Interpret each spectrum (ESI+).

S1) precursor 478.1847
strong (>30%): 331.1317 [C14H23N2O5S+] 76.0217 [C2H6NS+] 179.0484 162.0220 [C5H8NO3S+] 228.1052 [C11H18NO2S+] 331.0741 [C16H15N2O4S+]
medium (5-30%): 203.0735 [C9H15O3S+] 313.1211 [C14H21N2O4S+] 228.0476 [C13H10NOS+] 153.0910 [C9H13O2+] 99.0804 [C6H11O+] 130.0498 [C5H8NO3+] 187.1439 [C9H19N2O2+] 135.0804 [C9H11O+]
Annotation: Ion C19H32N3O9S+, likely [M+H]+ of C19H31N3O9S; structure open. Likely class: Carboxylic acids and derivatives. Observed at 186 s.
Candidates for C19H31N3O9S [M+H]+, with the chance of each: 0.05 CCCCCC(=O)C(CC(=O)O)SCC(NC(=O)CCC(N)C(=O)O)C(=O)NCC(=O)O (in silico); 0.04 NC(CCC(=O)NC(CSC1CC(=O)OC1CCCCCO)C(=O)NCC(=O)O)C(=O)O (in silico); 0.03 CCCCCC(=O)CC(SCC(NC(=O)CCC(N)C(=O)O)C(=O)NCC(=O)O)C(=O)O (in silico); 0.88 something else

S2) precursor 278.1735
strong (>30%): 178.0860 [C10H12NO2+] 278.1756 [C16H24NO3+ precursor]
medium (5-30%): 164.0704 [C9H10NO2+] 260.1636 [C16H22NO2+ loss of H2O] 161.0596 [C10H9O2+] 218.0809 149.0592 [C9H9O2+] 246.0757 160.0753 [C10H10NO+] 152.0567 143.0486 [C10H7O+]
weak (<5%): 179.0902 190.0860 [C11H12NO2+ loss of C5H12O] 151.0752
Annotation: The ion is C16H24NO3+. Observed at 189 s.

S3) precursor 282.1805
strong (>30%): 110.0712 [C5H8N3+] 156.0767 [C6H10N3O2+]
medium (5-30%): 282.1806 [C14H24N3O3+ precursor] 236.1756 [C13H22N3O+ loss of CH2O2]
weak (<5%): 57.0703 95.0603 [C5H7N2+] 264.1710 [C14H22N3O2+ loss of H2O] 157.0807 111.0744
Annotation: [M+H]+ of C14H23N3O3; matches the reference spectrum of N(C(=O)CCCCCCC)C(Cc1c[nH]cn1)C(=O)O. The spectrum does not separate it from His-C8:0 (CCCCCCCC(=O)NC(Cc1ncc[nH]1)C(=O)O). Observed at 190 s.

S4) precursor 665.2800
strong (>30%): 204.0652 [C11H10NO3+] 303.1332 [C16H19N2O4+] 70.0654 [C4H8N+] 140.0704 [C7H10NO2+] 285.1223 [C16H17N2O3+] 474.1640 [C26H24N3O6+] 206.0807 [C11H12NO3+] 174.0543 [C10H8NO2+] 86.0964 [C5H12N+]
medium (5-30%): 285.0763 313.1179 [C17H17N2O4+] 243.1122 [C14H15N2O2+] 475.1720 [C23H27N2O9+] 84.0808 [C5H10N+]
Annotation: Ion C34H41N4O10+, likely [M+H]+ of C34H40N4O10; structure open. Likely class: Tetrapyrroles and derivatives. Observed at 194 s.

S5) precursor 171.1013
strong (>30%): 55.0547 [C4H7+] 97.1011 [C7H13+ loss of C2H2O3] 83.0856 [C6H11+ loss of C3H4O3] 72.0446 89.0709
medium (5-30%): 79.0543 [C6H7+ loss of C3H8O3] 125.0960 [C8H13O+ loss of CH2O2] 107.0856 [C8H11+ loss of CH2O2 + H2O] 69.0701 [C5H9+] 143.0857 67.0545 [C5H7+] 81.0700 [C6H9+ loss of C3H6O3] 156.0932 152.0704
Annotation: The ion is C9H15O3+. Likely class: Lactones. Observed at 196 s.

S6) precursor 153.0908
strong (>30%): 111.0803 [C7H11O+ loss of C2H2O] 107.0854 [C8H11+ loss of CH2O2] 153.0910 [C9H13O2+ precursor] 79.0543 [C6H7+ loss of C3H6O2] 135.0803 [C9H11O+ loss of H2O] 93.0698 [C7H9+ loss of C2H4O2]
medium (5-30%): 125.0960 [C8H13O+ loss of CO] 81.0700 [C6H9+ loss of C3H4O2] 109.0647 [C7H9O+ loss of C2H4O] 111.0439 [C6H7O2+ loss of C3H6] 117.0697 [C9H9+ loss of 2 H2O] 91.0541 [C7H7+ loss of C2H6O2] 125.0595 [C7H9O2+ loss of C2H4] 67.0545 [C5H7+ loss of C4H6O2]
Annotation: The ion is C9H13O2+. Observed at 196 s.

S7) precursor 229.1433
strong (>30%): 109.1011 [C8H13+] 67.0545 [C5H7+]
medium (5-30%): 229.1425 [C12H21O4+ precursor] 173.1172 [C9H17O3+ loss of C3H4O] 57.0339 [C3H5O+] 155.1063 [C9H15O2+ loss of C3H6O2] 119.0854 [C9H11+] 81.0699 [C6H9+] 83.0855 [C6H11+] 95.0854 [C7H11+] 70.0654
weak (<5%): 137.0962 [C9H13O+ loss of C3H8O3] 91.0541 [C7H7+] 59.0496 [C3H7O+]
Annotation: Ion C12H21O4+, likely [M+H]+ of C12H20O4; structure open. Observed at 197 s.

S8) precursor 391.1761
strong (>30%): 159.0915 [C10H11N2+] 245.0916 [C13H13N2O3+] 130.0650 [C9H8N+]
medium (5-30%): 170.0601 [C11H8NO+] 132.0807 [C9H10N+] 188.0704 [C11H10NO2+] 144.0806 [C10H10N+] 70.0653 [C4H8N+] 217.0972 [C12H13N2O2+] 229.1218 374.1475 86.0964 [C5H12N+]
weak (<5%): 243.0751 215.0812 [C12H11N2O2+]
Annotation: C22H22N4O3, [M+H]+: H-trp-trp-oh or an isomer (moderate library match). C(c1c[nH]c2ccccc12)C(N)C(=O)NC(Cc1c[nH]c2ccccc12)C(=O)O. Class: Carboxylic acids and derivatives. Observed at 199 s.

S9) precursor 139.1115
strong (>30%): 139.1116 [C9H15O+ precursor] 93.0698 [C7H9+ loss of C2H6O] 95.0854 [C7H11+ loss of C2H4O] 69.0701 [C5H9+ loss of C4H6O] 121.1010 [C9H13+ loss of H2O] 81.0699 [C6H9+ loss of C3H6O]
medium (5-30%): 97.0647 [C6H9O+ loss of C3H6] 125.0232 79.0543 [C6H7+ loss of C3H8O] 56.9652 67.0545 [C5H7+ loss of C4H8O] 55.0547 [C4H7+ loss of C5H8O] 83.0492 [C5H7O+ loss of C4H8] 97.1011 [C7H13+ loss of C2H2O]
Annotation: The ion is C9H15O+. Observed at 199 s.

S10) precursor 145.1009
strong (>30%): 145.1010 [C11H13+ precursor] 117.0697 [C9H9+ loss of C2H4]
medium (5-30%): 91.0541 [C7H7+ loss of C4H6] 105.0697 [C8H9+ loss of C3H4] 122.0191 130.0775 [C10H10+•] 117.0333 89.0385 [C7H5+ loss of C4H8] 121.9660 143.0853 85.0284
weak (<5%): 67.0545 [C5H7+ loss of C6H6] 128.0494 103.0541 [C8H7+ loss of C3H6]
Annotation: The ion is C11H13+. Observed at 201 s.
Candidates for C11H14O [M+H-H2O]+, with the chance of each: 0.04 4-methyl-1,2,3,4-tetrahydronaphthalen-1-ol, CC1CCC(O)c2ccccc21; 0.04 1-methyl-3,4-dihydro-2H-naphthalen-1-ol, CC1(O)CCCc2ccccc21; 0.03 2,2-dimethyl-1,3-dihydroinden-1-ol, CC1(C)Cc2ccccc2C1O; 0.89 something else

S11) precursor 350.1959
strong (>30%): 304.1899 [C18H26NO3+ loss of CH2O2] 286.1794 [C18H24NO2+ loss of CH2O2 + H2O]
medium (5-30%): 350.1960 [C19H28NO5+ precursor] 120.0808 [C8H10N+] 305.1930 268.1688 [C18H22NO+ loss of CH6O4]
weak (<5%): 177.0547 [C10H9O3+] 287.1821 130.0649 [C9H8N+] 119.0727 156.0800 105.0695 70.0653 81.0700
Annotation: Ion C19H28NO5+, likely [M+H]+ of C19H27NO5; structure open. Likely class: Carboxylic acids and derivatives. Observed at 201 s.

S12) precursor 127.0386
strong (>30%): 127.0388 [C6H7O3+ precursor]
medium (5-30%): 109.0283 [C6H5O2+ loss of H2O] 84.9597 81.0336 [C5H5O+ loss of CH2O2] 69.0337 [C4H5O+ loss of C2H2O2] 71.0493 [C4H7O+ loss of C2O2] 53.0391 [C4H5+ loss of C2H2O3] 85.0284 [C4H5O2+ loss of C2H2O] 99.0438 [C5H7O2+ loss of CO]
weak (<5%): 102.9700 55.0183 [C3H3O+ loss of C3H4O2] 81.0700 67.0545 97.0283 [C5H5O2+ loss of CH2O]
Annotation: The ion is C6H7O3+. Observed at 202 s.

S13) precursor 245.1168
strong (>30%): 245.1161 [C15H17O3+ precursor] 79.0543 [C6H7+] 91.0542 [C7H7+] 135.0801 [C9H11O+] 133.0645 [C9H9O+] 161.0596 [C10H9O2+ loss of C5H8O] 105.0698 [C8H9+] 227.1064 [C15H15O2+ loss of H2O] 217.1218 [C14H17O2+ loss of CO] 199.1110 [C14H15O+ loss of CH2O2] 123.0806 [C8H11O+]
medium (5-30%): 123.0442 [C7H7O2+] 95.0856 [C7H11+] 143.0857 [C11H11+]
Annotation: The ion is best explained as C15H17O3+. Observed at 207 s.

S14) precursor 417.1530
strong (>30%): 167.0702 [C9H11O3+]
medium (5-30%): 181.0493 [C9H9O4+] 173.0596 [C11H9O2+] 417.1535 [C22H25O8+ precursor] 233.0805 [C13H13O4+] 387.1433 [C21H23O7+ loss of CH2O] 255.0645 [C15H11O4+]
weak (<5%): 205.0854 [C12H13O3+] 235.0966 168.0739 145.0644 182.0526 86.0965 117.0697
Annotation: The ion is C22H25O8+. Likely class: Furanoid lignans. Observed at 208 s.
Candidates for C22H26O9 [M+H-H2O]+, with the chance of each: 0.34 Ciwujiatone, COc1cc(C(=O)C2COC(c3cc(OC)c(O)c(OC)c3)C2CO)cc(OC)c1O; 0.66 something else

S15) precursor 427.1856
strong (>30%): 177.0544 [C10H9O3+] 265.1541 [C14H21N2O3+]
medium (5-30%): 163.0389 [C9H7O3+] 145.0283 [C9H5O2+] 251.1387 [C13H19N2O3+] 72.0811 [C4H10N+] 86.0964 [C5H12N+] 89.1073 [C4H13N2+] 120.0807 [C8H10N+]
weak (<5%): 178.0580 248.1285 [C14H18NO3+] 234.1129 [C13H16NO3+] 70.0653 [C4H8N+] 130.0858
Annotation: Ion C23H27N2O6+, likely [M+H]+ of C23H26N2O6; structure open. Likely class: Phenols. Observed at 210 s.
Candidates for C23H26N2O6 [M+H]+, with the chance of each: 0.20 COc1cc(C=CC(=O)NCCCCNC(=O)C=Cc2ccc(O)c(O)c2)ccc1O (in silico); 0.80 something else

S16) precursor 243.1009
strong (>30%): 243.1015 [C15H15O3+ precursor] 166.0776 [C13H10+•] 181.1009 [C14H13+ loss of CH2O3] 199.1115 [C14H15O+ loss of CO2] 225.0909 [C15H13O2+ loss of H2O]
medium (5-30%): 165.0696 [C13H9+ loss of C2H6O3] 123.1167 171.1166 [C13H15+ loss of C2O3] 81.0700 [C6H9+] 184.0874 [C13H12O+•] 143.0853 [C11H11+] 187.1329 179.0854 [C14H11+ loss of CH2O2 + H2O] 93.0698 [C7H9+]
Annotation: The ion is C15H15O3+. Likely class: Benzene and substituted derivatives. Observed at 211 s.

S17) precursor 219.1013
strong (>30%): 189.0907 [C12H13O2+ loss of CH2O] 219.1013 [C13H15O3+ precursor] 174.0672 [C11H10O2+•] 131.0854 [C10H11+ loss of C3H4O3] 201.0907 [C13H13O2+ loss of H2O]
medium (5-30%): 159.0804 [C11H11O+ loss of C2H4O2] 159.1164 175.0748 [C11H11O2+ loss of C2H4O] 157.0647 [C11H9O+ loss of C2H6O2] 129.0697 [C10H9+ loss of C3H6O3] 141.0697 [C11H9+ loss of C2H6O3] 173.1321 145.1012 [C11H13+ loss of C2H2O3] 169.0644 [C12H9O+ loss of CH6O2]
Annotation: The ion is C13H15O3+. Observed at 212 s.

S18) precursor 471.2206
strong (>30%): 471.2206 [C22H32N4NaO6+ precursor] 211.0688 [C7H12N2NaO4+] 324.1525 [C13H23N3NaO5+]
medium (5-30%): 144.1019 [C7H14NO2+] 278.1472 [C12H21N3NaO3+] 86.0965 [C5H12N+] 140.0316 [C4H7NNaO3+] 325.1552 165.0630 [C6H10N2NaO2+] 306.1411 [C13H21N3NaO4+] 70.0653 [C4H8N+] 193.0581 [C7H10N2NaO3+]
weak (<5%): 84.0806 [C5H10N+] 212.0721
Annotation: Ion C22H32N4NaO6+, likely [M+Na]+ of C22H32N4O6; structure open. Observed at 214 s.

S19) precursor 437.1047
strong (>30%): 437.1053 [C18H22NaO11+ precursor]
medium (5-30%): 251.0523 [C10H12NaO6+] 147.0439 [C9H7O2+] 204.1018 377.0840 [C16H18NaO9+ loss of C2H4O2] 191.0311 [C8H8NaO4+] 149.0211 [C6H6NaO3+] 148.0129 [C6H5NaO3+•] 109.0285 [C6H5O2+] 273.1600 95.0853 [C7H11+] 311.0719
weak (<5%): 127.0387 [C6H7O3+] 109.1011 [C8H13+]
Annotation: Ion C18H22NaO11+, likely [M+Na]+ of C18H22O11; structure open. Observed at 218 s.

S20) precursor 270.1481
strong (>30%): 168.0807 [C12H10N+] 210.1276 [C15H16N+ loss of C2H4O2] 270.1479 [C17H20NO2+ precursor] 224.1436 [C16H18N+ loss of CH2O2]
medium (5-30%): 182.0963 [C13H12N+ loss of C4H8O2] 130.0650 [C9H8N+] 109.0284 [C6H5O2+] 210.0945 252.1370 181.0885 169.0849 93.0698 [C7H9+] 81.0702 [C6H9+] 144.0803 [C10H10N+]
Annotation: The ion is C17H20NO2+. Observed at 219 s.

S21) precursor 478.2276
strong (>30%): 135.1168 [C10H15+] 195.1379 [C12H19O2+] 85.0285 [C4H5O2+] 127.0390 [C6H7O3+] 105.0183 [C3H5O4+]
medium (5-30%): 109.0284 [C6H5O2+] 87.0078 [C3H3O3+] 145.0495 [C6H9O4+] 97.0285 [C5H5O2+] 177.1274 [C12H17O+] 184.0733 [C9H12O4+•] 69.0338 [C4H5O+] 125.0598 [C7H9O2+] 139.0751 [C8H11O2+]
Annotation: The ion is C21H36NO11+. Observed at 220 s.

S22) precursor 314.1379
strong (>30%): 177.0546 [C10H9O3+ feruloyl acylium] 121.0648 [C8H9O+] 145.0284 [C9H5O2+]
medium (5-30%): 314.1381 [C18H20NO4+ precursor]
weak (<5%): 178.0579 93.0698 [C7H9+] 117.0333 [C8H5O+]
Annotation: C18H19NO4, seen as [M+H]+. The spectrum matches feruloyltyramine, COc1cc(C=CC(=O)NCCc2ccc(O)cc2)ccc1O (MSI level 2). Belongs to Benzenoids > Phenols. Observed at 222 s.

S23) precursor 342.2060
strong (>30%): 211.1120 [C15H15O+] 183.0805 [C13H11O+] 86.0966 183.1158 [C14H15+]
medium (5-30%): 58.0656 198.1859 126.0914 119.0856 [C9H11+] 107.0857 [C8H11+] 109.0648 [C7H9O+] 181.0495 137.0598 [C8H9O2+] 155.0850 [C12H11+] 81.0699 [C6H9+]
Annotation: The ion is C21H28NO3+. Observed at 224 s.

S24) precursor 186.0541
strong (>30%): 145.0284 [C9H5O2+ loss of C2H3N] 117.0335 [C8H5O+ loss of C3H3NO]
medium (5-30%): 186.0550 [C11H8NO2+ precursor] 158.0600 [C10H8NO+ loss of CO] 89.0385 [C7H5+ loss of C4H3NO2] 146.0318
weak (<5%): 81.0337 145.1009 157.1008 130.0650 69.0339 85.0287 143.0855 135.0440
Annotation: The ion is C11H8NO2+. Observed at 227 s.

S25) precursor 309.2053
strong (>30%): 81.0700 [C6H9+] 291.1949 [C18H27O3+ loss of H2O] 109.0648 [C7H9O+] 263.0811 309.2049 [C18H29O4+ precursor] 177.0546
medium (5-30%): 107.0855 [C8H11+] 93.0699 [C7H9+] 273.1844 95.0854 [C7H11+] 99.0804 [C6H11O+] 125.0960 [C8H13O+] 79.0544 [C6H7+] 95.0491 [C6H7O+]
Annotation: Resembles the [M+H-H2O]+ spectrum of FA 18:3;O2 (m/z 293.2111); the precursor differs by +O. That gives C18H29O4+. The formula is firmer than the structure. Observed at 229 s.

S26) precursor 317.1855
strong (>30%): 188.0706 [C11H10NO2+] 146.0600 [C9H8NO+] 132.0807 [C9H10N+]
medium (5-30%): 144.0807 [C10H10N+] 271.1792 [C17H23N2O+ loss of CH2O2] 109.0284 [C6H5O2+] 174.0549 [C10H8NO2+] 130.1226 [C7H16NO+] 118.0652 [C8H8N+] 162.0552 [C9H8NO2+]
weak (<5%): 189.0741 140.1071 [C8H14NO+] 174.0410 186.1126
Annotation: Ion C18H25N2O3+, likely [M+H]+ of C18H24N2O3; structure open. Observed at 230 s.

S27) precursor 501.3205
strong (>30%): 255.0650 [C15H11O4+]
medium (5-30%): 177.0545 [C10H9O3+] 201.1633 [C15H21+] 173.1328 [C13H17+] 187.1481 [C14H19+] 455.3157 [C29H43O4+ loss of CH2O2] 119.0854 [C9H11+] 175.1483 [C13H19+] 105.0697 [C8H9+] 145.1010 [C11H13+] 95.0855 [C7H11+] 191.1429 [C13H19O+] 189.1274 [C13H17O+] 161.1323 [C12H17+]
Annotation: The ion is C30H45O6+. Observed at 230 s.

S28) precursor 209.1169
strong (>30%): 95.0855 [C7H11+] 93.0698 [C7H9+] 135.1167 [C10H15+ loss of C2H2O3] 163.1116 [C11H15O+ loss of CH2O2] 107.0855 [C8H11+] 83.0492 [C5H7O+] 145.1011 [C11H13+ loss of CH2O2 + H2O] 167.1429 81.0700 [C6H9+] 79.0543 [C6H7+] 151.1117 55.0547 [C4H7+] 121.0646 [C8H9O+ loss of C4H8O2] 67.0545 [C5H7+]
Annotation: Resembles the [M+H]+ spectrum of Dihydroactinidiolide (CC1(C)CCCC2(C)OC(=O)C=C12, m/z 181.1223); the precursor differs by +CO. Formula C12H16O3, [M+H]+. The formula is firmer than the structure. Observed at 234 s.

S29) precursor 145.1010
strong (>30%): 145.1011 [C11H13+ precursor] 117.0698 [C9H9+ loss of C2H4]
medium (5-30%): 105.0698 [C8H9+ loss of C3H4] 122.0191 130.0777 [C10H10+•] 121.9660 91.0542 [C7H7+ loss of C4H6] 117.0334 89.0386 [C7H5+ loss of C4H8]
weak (<5%): 143.0855 85.0285 128.0494 115.0542 [C9H7+ loss of C2H6] 103.0541 [C8H7+ loss of C3H6]
Annotation: The ion is C11H13+. Observed at 234 s.
Candidates for C11H14O [M+H-H2O]+, with the chance of each: 0.04 4-methyl-1,2,3,4-tetrahydronaphthalen-1-ol, CC1CCC(O)c2ccccc21; 0.04 1-methyl-3,4-dihydro-2H-naphthalen-1-ol, CC1(O)CCCc2ccccc21; 0.03 2,2-dimethyl-1,3-dihydroinden-1-ol, CC1(C)Cc2ccccc2C1O; 0.89 something else

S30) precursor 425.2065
strong (>30%): 177.0546 [C10H9O3+] 147.0440 [C9H7O2+] 249.1598 [C14H21N2O2+]
medium (5-30%): 145.0284 [C9H5O2+] 279.1700 [C15H23N2O3+] 95.0854 [C7H11+] 86.0966 [C5H12N+] 70.0655 [C4H8N+] 109.1016 [C8H13+] 151.0391 [C8H7O3+]
weak (<5%): 178.0582 107.0856 [C8H11+] 121.1012 [C9H13+] 116.0707 [C5H10NO2+]
Annotation: Ion C24H29N2O5+, likely [M+H]+ of C24H28N2O5; structure open. Likely class: Cinnamic acids and derivatives. Observed at 236 s.
Candidates for C24H28N2O5 [M+H]+, with the chance of each: 0.12 COc1cc(C=CC(=O)NCCCCCNC(=O)C=Cc2ccc(O)cc2)ccc1O (in silico); 0.04 COc1cc(C=CC(=O)N(CCCCCN)C(=O)C=Cc2ccc(O)cc2)ccc1O (in silico); 0.84 something else

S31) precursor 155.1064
strong (>30%): 95.0855 [C7H11+ loss of C2H4O2] 71.0858 [C5H11+ loss of C4H4O2] 67.0545 [C5H7+ loss of C4H8O2] 109.1011 [C8H13+ loss of CH2O2] 85.0285 [C4H5O2+ loss of C5H10]
medium (5-30%): 71.0494 [C4H7O+ loss of C5H8O] 55.0547 [C4H7+] 113.9636 99.0804 [C6H11O+ loss of C3H4O] 93.0698 [C7H9+ loss of C2H6O2] 72.9373 95.0491 [C6H7O+ loss of C3H8O] 131.9741 119.0854 [C9H11+ loss of 2 H2O]
Annotation: The ion is C9H15O2+. Observed at 237 s.
Candidates, with the chance of each: 0.10 5-pentyl-3H-furan-2-one, CCCCCC1=CCC(=O)O1 as [M+H]+; 0.06 4-oxononanoic acid, CCCCCC(=O)CCC(=O)O as [M+H-H2O]+; 0.84 something else

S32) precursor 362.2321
strong (>30%): 231.1378 [C15H19O2+]
medium (5-30%): 86.0965 [C5H12N+] 213.1272 [C15H17O+] 362.2325 [C21H32NO4+ precursor] 131.0854 [C10H11+] 185.1322 [C14H17+] 185.0960 [C13H13O+] 203.1430 [C14H19O+] 232.1409 344.2226 [C21H30NO3+ loss of H2O] 119.0856 [C9H11+]
weak (<5%): 159.0802 [C11H11O+] 143.0856 [C11H11+] 107.0854 [C8H11+]
Annotation: Ion C21H32NO4+, likely [M+H]+ of C21H31NO4; structure open. Observed at 239 s.

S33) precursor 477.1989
strong (>30%): 477.1986 [C25H30N2NaO6+ precursor]
medium (5-30%): 301.0704 [C16H13O6+]
weak (<5%): 181.0491 [C9H9O4+] 105.0334 [C7H5O+] 70.0652 [C4H8N+] 133.0314 302.0727 272.0624 81.0700 [C6H9+] 353.1134 133.1007 [C10H13+] 459.2698 95.0850 [C7H11+] 325.1147 [C16H18N2NaO4+]
Annotation: Ion C25H30N2NaO6+, likely [M+Na]+ of C25H30N2O6; structure open. Likely class: Cinnamic acids and derivatives. This ion alone may not settle the call. Observed at 239 s.

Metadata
Source given for the study: C57BL/6N
Mass spectrometer: Q Exactive
Study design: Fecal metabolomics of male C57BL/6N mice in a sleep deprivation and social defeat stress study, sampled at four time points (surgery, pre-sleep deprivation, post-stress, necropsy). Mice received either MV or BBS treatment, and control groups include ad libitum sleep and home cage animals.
Sample metadata: time: surgery; extract: methanol-water (1:1); material: control food; latitude and longitude as deposited: 42.06 N, 87.67 W; method: C18 reverse phase, positive mode, Q Exactive
Study: ONR Primary - Stool
Tags: sleep, GNPS, ONR, Stool, Metabolomics
